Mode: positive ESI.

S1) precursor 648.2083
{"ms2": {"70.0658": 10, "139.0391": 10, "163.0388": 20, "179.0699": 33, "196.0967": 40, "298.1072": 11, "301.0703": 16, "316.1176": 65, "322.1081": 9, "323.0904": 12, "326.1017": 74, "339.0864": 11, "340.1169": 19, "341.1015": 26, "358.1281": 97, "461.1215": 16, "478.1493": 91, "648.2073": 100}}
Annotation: Ion C34H34NO12+, likely [M+H]+ of C34H33NO12; structure open. It comes off at 115 s.
Annotated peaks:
  70.0658 C4H8N+
  139.0391 C7H7O3+
  163.0388 C9H7O3+
  179.0699 C10H11O3+
  196.0967 C10H14NO3+
  298.1072 C17H16NO4+
  301.0703 C16H13O6+
  316.1176 C17H18NO5+
  322.1081 C19H16NO4+
  323.0904 C19H15O5+
  326.1017 C18H16NO5+
  339.0864 C19H15O6+
  340.1169 C19H18NO5+
  341.1015 C19H17O6+
  358.1281 C19H20NO6+
  461.1215 C26H21O8+
  478.1493 C26H24NO8+
  648.2073 C34H34NO12+ (precursor)

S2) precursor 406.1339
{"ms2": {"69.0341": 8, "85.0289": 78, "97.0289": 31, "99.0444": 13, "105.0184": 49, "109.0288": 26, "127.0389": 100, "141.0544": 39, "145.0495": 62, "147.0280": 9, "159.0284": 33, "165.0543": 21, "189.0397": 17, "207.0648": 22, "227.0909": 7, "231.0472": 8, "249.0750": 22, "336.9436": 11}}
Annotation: Ion C16H24NO11+, likely [M+NH4]+ of C16H20O11; structure open. Likely class: Organooxygen compounds. It comes off at 204 s.
Ranked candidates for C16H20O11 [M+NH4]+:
  0.13 COc1cc(OC2OC(COC(=O)CC(=O)O)C(O)C(O)C2O)ccc1O (in silico)
  0.87 none of these
Annotated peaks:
  69.0341 C4H5O+
  85.0289 C4H5O2+
  97.0289 C5H5O2+
  99.0444 C5H7O2+
  105.0184 C3H5O4+
  109.0288 C6H5O2+
  127.0389 C6H7O3+
  141.0544 C7H9O3+
  145.0495 C6H9O4+
  147.0280 C5H7O5+
  159.0284 C6H7O5+
  165.0543 C9H9O3+
  189.0397 C7H9O6+
  207.0648 C11H11O4+
  227.0909 C11H15O5+
  249.0750 C13H13O5+

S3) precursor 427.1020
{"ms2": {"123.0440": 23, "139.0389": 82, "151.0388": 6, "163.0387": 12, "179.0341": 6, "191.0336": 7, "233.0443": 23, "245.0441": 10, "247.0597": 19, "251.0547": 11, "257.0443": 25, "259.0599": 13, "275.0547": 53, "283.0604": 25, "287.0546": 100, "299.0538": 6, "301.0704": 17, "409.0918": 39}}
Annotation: Ion C22H19O9+, likely [M+H]+ of C22H18O9; structure open. It comes off at 207 s.
Annotated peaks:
  123.0440 C7H7O2+
  139.0389 C7H7O3+
  151.0388 C8H7O3+
  163.0387 C9H7O3+
  179.0341 C9H7O4+
  191.0336 C10H7O4+
  233.0443 C12H9O5+
  245.0441 C13H9O5+
  247.0597 C13H11O5+
  251.0547 C12H11O6+
  257.0443 C14H9O5+
  259.0599 C14H11O5+
  275.0547 C14H11O6+
  283.0604 C16H11O5+
  287.0546 C15H11O6+
  299.0538 C16H11O6+
  301.0704 C16H13O6+
  409.0918 C22H17O8+

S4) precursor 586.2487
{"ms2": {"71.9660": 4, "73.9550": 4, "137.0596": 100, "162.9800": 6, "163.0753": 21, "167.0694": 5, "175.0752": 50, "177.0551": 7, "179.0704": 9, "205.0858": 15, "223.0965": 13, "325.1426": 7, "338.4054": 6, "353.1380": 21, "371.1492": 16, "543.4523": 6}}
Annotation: Ion C27H40NO13+, likely [M+NH4]+ of C27H36O13; structure open. It comes off at 232 s.
Annotated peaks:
  137.0596 C8H9O2+
  163.0753 C10H11O2+
  175.0752 C11H11O2+
  177.0551 C10H9O3+
  179.0704 C10H11O3+
  205.0858 C12H13O3+
  223.0965 C12H15O4+

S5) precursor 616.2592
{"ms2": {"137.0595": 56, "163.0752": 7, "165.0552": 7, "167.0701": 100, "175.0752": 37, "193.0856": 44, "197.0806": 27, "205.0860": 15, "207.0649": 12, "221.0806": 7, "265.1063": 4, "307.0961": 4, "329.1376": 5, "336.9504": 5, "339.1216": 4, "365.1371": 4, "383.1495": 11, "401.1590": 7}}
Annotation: Ion C28H42NO14+, likely [M+NH4]+ of C28H38O14; structure open. Likely class: Lignan glycosides. It comes off at 234 s.
Annotated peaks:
  137.0595 C8H9O2+
  163.0752 C10H11O2+
  165.0552 C9H9O3+
  167.0701 C9H11O3+
  175.0752 C11H11O2+
  193.0856 C11H13O3+
  197.0806 C10H13O4+
  205.0860 C12H13O3+
  207.0649 C11H11O4+
  221.0806 C12H13O4+
  265.1063 C14H17O5+
  307.0961 C19H15O4+
  329.1376 C19H21O5+

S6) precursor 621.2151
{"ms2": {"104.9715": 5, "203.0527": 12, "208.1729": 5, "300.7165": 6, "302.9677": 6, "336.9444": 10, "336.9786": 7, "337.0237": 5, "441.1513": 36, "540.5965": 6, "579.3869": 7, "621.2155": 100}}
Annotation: The ion is C28H38NaO14+. It comes off at 234 s.
Annotated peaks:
  203.0527 C6H12NaO6+
  441.1513 C22H26NaO8+
  621.2155 C28H38NaO14+ (precursor)

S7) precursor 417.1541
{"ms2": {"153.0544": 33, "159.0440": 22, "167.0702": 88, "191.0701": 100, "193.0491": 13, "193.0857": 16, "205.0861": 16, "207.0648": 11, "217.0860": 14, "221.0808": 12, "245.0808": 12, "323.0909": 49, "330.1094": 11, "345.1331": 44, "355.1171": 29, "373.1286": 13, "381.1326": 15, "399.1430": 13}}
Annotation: The ion is C22H25O8+. It comes off at 235 s.
Annotated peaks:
  153.0544 C8H9O3+
  159.0440 C10H7O2+
  167.0702 C9H11O3+
  191.0701 C11H11O3+
  193.0491 C10H9O4+
  193.0857 C11H13O3+
  205.0861 C12H13O3+
  207.0648 C11H11O4+
  217.0860 C13H13O3+
  221.0808 C12H13O4+
  245.0808 C14H13O4+
  323.0909 C19H15O5+
  330.1094 C18H18O6+•
  345.1331 C19H21O6+
  355.1171 C20H19O6+
  373.1286 C20H21O7+
  381.1326 C22H21O6+
  399.1430 C22H23O7+

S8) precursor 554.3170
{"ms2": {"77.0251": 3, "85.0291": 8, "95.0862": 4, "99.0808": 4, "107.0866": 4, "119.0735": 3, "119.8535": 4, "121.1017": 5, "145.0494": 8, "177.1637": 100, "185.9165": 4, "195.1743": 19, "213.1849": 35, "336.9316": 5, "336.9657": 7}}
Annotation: Ion C25H48NO12+, likely [M+NH4]+ of C25H44O12; structure open. It comes off at 238 s.
Annotated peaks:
  85.0291 C4H5O2+
  107.0866 C8H11+
  121.1017 C9H13+
  145.0494 C6H9O4+
  177.1637 C13H21+
  195.1743 C13H23O+
  213.1849 C13H25O2+

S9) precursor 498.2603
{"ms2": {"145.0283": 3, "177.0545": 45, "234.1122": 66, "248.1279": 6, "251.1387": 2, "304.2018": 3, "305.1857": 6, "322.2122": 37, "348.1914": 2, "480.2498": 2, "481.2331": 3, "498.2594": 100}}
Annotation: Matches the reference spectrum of Di-feruloyl-spermidine. Formula C27H35N3O6, ion [M+H]+, structure COc1cc(C=CC(=O)NCCCCNCCCNC(=O)C=Cc2ccc(O)c(OC)c2)ccc1O. Compound class: Benzenoids > Phenols. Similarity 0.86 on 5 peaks. It comes off at 265 s.
Annotated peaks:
  145.0283 C9H5O2+
  177.0545 C10H9O3+ feruloyl acylium
  234.1122 C13H16NO3+ (piece *CCCNC(=O)C=Cc1ccc(O)c(OC)c1)
  305.1857 C17H25N2O3+
  322.2122 C17H28N3O3+
  498.2594 C27H36N3O6+ (precursor)

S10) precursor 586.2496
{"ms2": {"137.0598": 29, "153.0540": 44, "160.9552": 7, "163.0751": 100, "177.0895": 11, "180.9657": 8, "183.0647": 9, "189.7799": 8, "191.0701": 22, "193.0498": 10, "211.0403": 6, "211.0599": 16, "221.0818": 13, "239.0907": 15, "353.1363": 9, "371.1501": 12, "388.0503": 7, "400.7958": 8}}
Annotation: Ion C27H40NO13+, likely [M+NH4]+ of C27H36O13; structure open. It comes off at 265 s.
Annotated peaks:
  137.0598 C8H9O2+
  153.0540 C8H9O3+
  163.0751 C10H11O2+
  183.0647 C9H11O4+
  191.0701 C11H11O3+
  193.0498 C10H9O4+
  211.0403 C13H7O3+
  211.0599 C10H11O5+
  221.0818 C12H13O4+
  239.0907 C12H15O5+
  388.0503 C14H14NO12+

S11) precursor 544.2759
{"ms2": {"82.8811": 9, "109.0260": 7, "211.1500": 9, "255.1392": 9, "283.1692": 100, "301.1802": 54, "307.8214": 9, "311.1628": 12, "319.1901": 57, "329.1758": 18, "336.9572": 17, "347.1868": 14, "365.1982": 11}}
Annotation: Ion C26H42NO11+, likely [M+NH4]+ of C26H38O11; structure open. It comes off at 272 s.
Annotated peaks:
  255.1392 C17H19O2+
  283.1692 C19H23O2+
  301.1802 C19H25O3+
  319.1901 C19H27O4+
  347.1868 C20H27O5+
  365.1982 C23H27NO3+•

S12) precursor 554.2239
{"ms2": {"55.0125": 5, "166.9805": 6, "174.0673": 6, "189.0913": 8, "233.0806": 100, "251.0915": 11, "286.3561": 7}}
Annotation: Ion C26H36NO12+, likely [M+NH4]+ of C26H32O12; structure open. Likely class: Lignan glycosides. It comes off at 272 s.
Annotated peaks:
  189.0913 C12H13O2+
  233.0806 C13H13O4+
  251.0915 C13H15O5+

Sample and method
Organism or sample type: Elettaria cardamomum
MS platform: Orbitrap Fusion
Study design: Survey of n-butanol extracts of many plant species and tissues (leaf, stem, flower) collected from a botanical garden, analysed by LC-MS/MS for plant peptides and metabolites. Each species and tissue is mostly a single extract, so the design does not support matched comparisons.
Material: stem
Setting: botanical garden, adult live plants
Study: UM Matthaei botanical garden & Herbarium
